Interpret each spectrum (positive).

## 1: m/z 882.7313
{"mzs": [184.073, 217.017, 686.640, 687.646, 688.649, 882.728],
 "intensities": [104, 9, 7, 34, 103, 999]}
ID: [M+H]+ of PC O-44:3, C52H100NO7P (rule-based lipid annotation). It comes off at 540 s.
Peak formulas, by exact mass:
184.073 C5H15NO4P+
882.728 C52H101NO7P+ (precursor)

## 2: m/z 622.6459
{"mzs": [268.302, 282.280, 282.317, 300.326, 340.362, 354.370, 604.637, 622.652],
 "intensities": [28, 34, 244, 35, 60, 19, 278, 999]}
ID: Likely formula C41H83NO2 ([M+H]+, ion C41H84NO2+). It comes off at 542 s.
Peak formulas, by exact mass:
268.302 C18H38N+
282.280 C18H36NO+
282.317 C19H40N+
300.326 C19H42NO+
604.637 C41H82NO+ (H2O lost)
622.652 C41H84NO2+ (precursor)
Structure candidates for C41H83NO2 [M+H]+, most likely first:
0.11 CCCCCCCCCCCCCCCCCCCCCCC(=O)NC(C)C(O)CCCCCCCCCCCCCCC (in silico)
0.89 something else

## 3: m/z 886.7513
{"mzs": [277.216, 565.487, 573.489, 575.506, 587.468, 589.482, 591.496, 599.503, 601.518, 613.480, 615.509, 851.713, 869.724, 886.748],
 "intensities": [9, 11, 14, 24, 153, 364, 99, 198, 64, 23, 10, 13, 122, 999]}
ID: Tentative composition C55H100NO7+. It comes off at 549 s.
Peak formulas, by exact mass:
575.506 C37H67O4+
587.468 C37H63O5+
589.482 C37H65O5+
591.496 C37H67O5+
599.503 C39H67O4+
601.518 C39H69O4+
613.480 C39H65O5+
869.724 C55H97O7+ (NH3 lost)
886.748 C55H100NO7+ (precursor)

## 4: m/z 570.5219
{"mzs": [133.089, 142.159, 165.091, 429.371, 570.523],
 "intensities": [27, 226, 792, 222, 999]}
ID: The ion is C38H68NO2+. Likely class: Prenol lipids. It comes off at 553 s.
Peak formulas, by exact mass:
142.159 C9H20N+
165.091 C10H13O2+
429.371 C29H49O2+ (C9H19N lost)
570.523 C38H68NO2+ (precursor)

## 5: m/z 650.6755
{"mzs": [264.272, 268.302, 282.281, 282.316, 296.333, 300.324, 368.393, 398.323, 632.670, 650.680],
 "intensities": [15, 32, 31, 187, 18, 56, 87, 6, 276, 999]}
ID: Likely formula C43H87NO2 ([M+H]+, ion C43H88NO2+). Likely class: Sphingolipids. It comes off at 565 s.
Peak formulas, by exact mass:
282.281 C18H36NO+
282.316 C19H40N+
296.333 C20H42N+
632.670 C43H86NO+ (H2O lost)
650.680 C43H88NO2+ (precursor)
Structure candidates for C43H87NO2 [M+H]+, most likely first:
0.08 CCCCCCCCCCCCCCCCCCCCCCCC(=O)NC(CC)C(O)CCCCCCCCCCCCCCC (in silico)
0.07 CCCCCCCCCCCCCCCCCCCCCCCC(=O)NC(C)C(O)CCCCCCCCCCCCCCCC (in silico)
0.85 something else

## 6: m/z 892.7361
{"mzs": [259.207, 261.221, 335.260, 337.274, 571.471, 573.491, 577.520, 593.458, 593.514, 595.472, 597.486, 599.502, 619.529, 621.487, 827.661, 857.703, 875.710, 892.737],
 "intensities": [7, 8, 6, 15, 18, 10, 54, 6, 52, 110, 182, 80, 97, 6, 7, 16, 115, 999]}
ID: triacylglycerol; TG 54:8; C57H94O6; [M+NH4]+. It comes off at 581 s.
Peak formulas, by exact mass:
261.221 C18H29O+
337.274 C21H37O3+
571.471 C37H63O4+
577.520 C37H69O4+
593.514 C37H69O5+
595.472 C39H63O4+
597.486 C39H65O4+
599.502 C39H67O4+
619.529 C39H71O5+
857.703 C57H93O5+ (H2O + NH3 lost)
875.710 C57H95O6+ (NH3 lost)
892.737 C57H98NO6+ (precursor)

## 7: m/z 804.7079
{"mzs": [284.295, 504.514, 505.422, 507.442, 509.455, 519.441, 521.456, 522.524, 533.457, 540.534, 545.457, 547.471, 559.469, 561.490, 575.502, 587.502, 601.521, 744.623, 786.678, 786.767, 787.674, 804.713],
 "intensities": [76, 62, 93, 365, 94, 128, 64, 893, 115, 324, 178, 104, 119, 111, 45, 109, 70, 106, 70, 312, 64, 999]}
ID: The ion is C50H94NO6+. It comes off at 585 s.
Peak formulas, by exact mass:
284.295 C18H38NO+
504.514 C34H66NO+
507.442 C32H59O4+
509.455 C32H61O4+
519.441 C33H59O4+
521.456 C33H61O4+
522.524 C34H68NO2+
533.457 C34H61O4+
540.534 C34H70NO3+
545.457 C35H61O4+
547.471 C35H63O4+
561.490 C36H65O4+
575.502 C37H67O4+
587.502 C38H67O4+
601.521 C39H69O4+
744.623 C47H84O6+•
804.713 C50H94NO6+ (precursor)

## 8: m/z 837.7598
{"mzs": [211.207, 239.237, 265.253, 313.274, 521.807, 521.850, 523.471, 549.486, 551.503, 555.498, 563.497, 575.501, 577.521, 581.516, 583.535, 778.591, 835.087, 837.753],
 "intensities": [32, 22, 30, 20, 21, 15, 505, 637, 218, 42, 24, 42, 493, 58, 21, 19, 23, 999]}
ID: No confident match or formula. It comes off at 618 s.

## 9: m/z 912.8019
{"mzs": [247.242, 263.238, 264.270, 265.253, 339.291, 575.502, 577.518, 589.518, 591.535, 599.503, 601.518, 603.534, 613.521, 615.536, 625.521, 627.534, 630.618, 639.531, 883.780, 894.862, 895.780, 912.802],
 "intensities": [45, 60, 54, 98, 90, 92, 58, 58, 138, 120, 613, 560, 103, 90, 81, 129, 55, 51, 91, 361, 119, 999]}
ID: [M+NH4]+ of TG 55:5, C58H102O6 (rule-based lipid annotation). It comes off at 625 s.
Peak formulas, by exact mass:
247.242 C18H31+
263.238 C18H31O+
264.270 C18H34N+
265.253 C18H33O+
339.291 C21H39O3+
575.502 C37H67O4+
577.518 C37H69O4+
589.518 C38H69O4+
591.535 C38H71O4+
599.503 C39H67O4+
601.518 C39H69O4+
603.534 C39H71O4+
613.521 C40H69O4+
615.536 C40H71O4+
625.521 C41H69O4+
627.534 C41H71O4+
630.618 C42H80NO2+
883.780 C57H103O6+ (CH3N lost)
895.780 C58H103O6+ (NH3 lost)
912.802 C58H106NO6+ (precursor)

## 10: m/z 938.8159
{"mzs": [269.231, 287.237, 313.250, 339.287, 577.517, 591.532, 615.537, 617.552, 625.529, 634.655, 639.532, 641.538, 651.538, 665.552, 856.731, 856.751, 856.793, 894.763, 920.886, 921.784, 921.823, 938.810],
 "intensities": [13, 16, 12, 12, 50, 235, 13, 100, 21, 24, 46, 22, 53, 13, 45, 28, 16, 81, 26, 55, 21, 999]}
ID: Formula only (level 4): ion C60H108NO6+; adduct uncertain. It comes off at 632 s.
Peak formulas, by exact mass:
287.237 C20H31O+
577.517 C37H69O4+
615.537 C40H71O4+
617.552 C40H73O4+
651.538 C43H71O4+
665.552 C44H73O4+
856.731 C58H96O4+•
856.751 C58H98NO3+ (C2H10O3 lost)
856.793 C59H102NO2+ (CH6O4 lost)
938.810 C60H108NO6+ (precursor)

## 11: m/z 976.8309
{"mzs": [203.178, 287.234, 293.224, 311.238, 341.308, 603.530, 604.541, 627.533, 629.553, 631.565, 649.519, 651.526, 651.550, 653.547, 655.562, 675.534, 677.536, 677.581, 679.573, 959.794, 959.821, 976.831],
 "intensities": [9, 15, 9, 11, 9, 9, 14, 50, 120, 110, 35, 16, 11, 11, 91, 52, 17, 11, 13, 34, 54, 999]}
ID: The ion is C63H110NO6+. Likely class: Glycerolipids. It comes off at 632 s.
Peak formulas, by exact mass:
311.238 C22H31O+
604.541 C39H72O4+•
627.533 C41H71O4+
629.553 C41H73O4+
631.565 C41H75O4+
649.519 C43H69O4+
651.526 C42H69NO4+•
653.547 C43H73O4+
675.534 C45H71O4+
679.573 C41H77NO6+•
976.831 C63H110NO6+ (precursor)

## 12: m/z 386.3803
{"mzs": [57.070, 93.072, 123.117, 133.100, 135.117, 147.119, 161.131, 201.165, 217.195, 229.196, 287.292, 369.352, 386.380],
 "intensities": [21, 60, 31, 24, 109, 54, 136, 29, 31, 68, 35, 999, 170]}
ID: The ion is C27H48N+. It comes off at 633 s.
Peak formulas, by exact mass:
135.117 C10H15+
229.196 C17H25+ (C10H23N lost)
369.352 C27H45+ (NH3 lost)
386.380 C27H48N+ (precursor)

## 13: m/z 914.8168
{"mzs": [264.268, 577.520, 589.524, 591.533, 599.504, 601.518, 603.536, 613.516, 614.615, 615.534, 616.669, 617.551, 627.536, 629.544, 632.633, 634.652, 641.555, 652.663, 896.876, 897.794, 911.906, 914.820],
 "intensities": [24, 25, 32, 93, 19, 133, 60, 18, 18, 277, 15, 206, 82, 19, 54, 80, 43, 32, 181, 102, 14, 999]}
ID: The ion is C58H108NO6+. It comes off at 634 s.
Peak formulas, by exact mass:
264.268 C18H34N+
577.520 C37H69O4+
591.533 C38H71O4+
599.504 C39H67O4+
601.518 C39H69O4+
603.536 C39H71O4+
615.534 C40H71O4+
617.551 C40H73O4+
627.536 C41H71O4+
632.633 C42H82NO2+
634.652 C42H84NO2+
641.555 C42H73O4+
652.663 C42H86NO3+
897.794 C58H105O6+ (NH3 lost)
914.820 C58H108NO6+ (precursor)

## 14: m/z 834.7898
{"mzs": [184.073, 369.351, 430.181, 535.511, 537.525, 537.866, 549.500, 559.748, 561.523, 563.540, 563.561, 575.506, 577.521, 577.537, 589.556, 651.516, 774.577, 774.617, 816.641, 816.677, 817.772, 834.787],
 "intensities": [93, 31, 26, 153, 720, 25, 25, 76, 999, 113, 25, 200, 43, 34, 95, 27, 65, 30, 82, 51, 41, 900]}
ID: Likely formula C53H100O5 ([M+NH4]+, ion C53H104NO5+). Likely class: Glycerolipids. It comes off at 646 s.
Peak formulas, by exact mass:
535.511 C35H67O3+
537.525 C35H69O3+
561.523 C37H69O3+
563.540 C37H71O3+
577.521 C37H69O4+
589.556 C39H73O3+
834.787 C53H104NO5+ (precursor)

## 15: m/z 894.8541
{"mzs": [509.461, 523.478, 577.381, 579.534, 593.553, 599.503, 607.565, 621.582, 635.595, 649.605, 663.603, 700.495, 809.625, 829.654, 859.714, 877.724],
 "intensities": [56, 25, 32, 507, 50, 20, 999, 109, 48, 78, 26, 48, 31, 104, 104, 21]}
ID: Likely formula C56H108O6 ([M+NH4]+, ion C56H112NO6+). Likely class: Glycerolipids. It comes off at 669 s.
Peak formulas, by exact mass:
579.534 C37H71O4+
593.553 C38H73O4+
607.565 C39H75O4+
621.582 C40H77O4+
635.595 C41H79O4+

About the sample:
Organism or sample type: Homo sapiens
Study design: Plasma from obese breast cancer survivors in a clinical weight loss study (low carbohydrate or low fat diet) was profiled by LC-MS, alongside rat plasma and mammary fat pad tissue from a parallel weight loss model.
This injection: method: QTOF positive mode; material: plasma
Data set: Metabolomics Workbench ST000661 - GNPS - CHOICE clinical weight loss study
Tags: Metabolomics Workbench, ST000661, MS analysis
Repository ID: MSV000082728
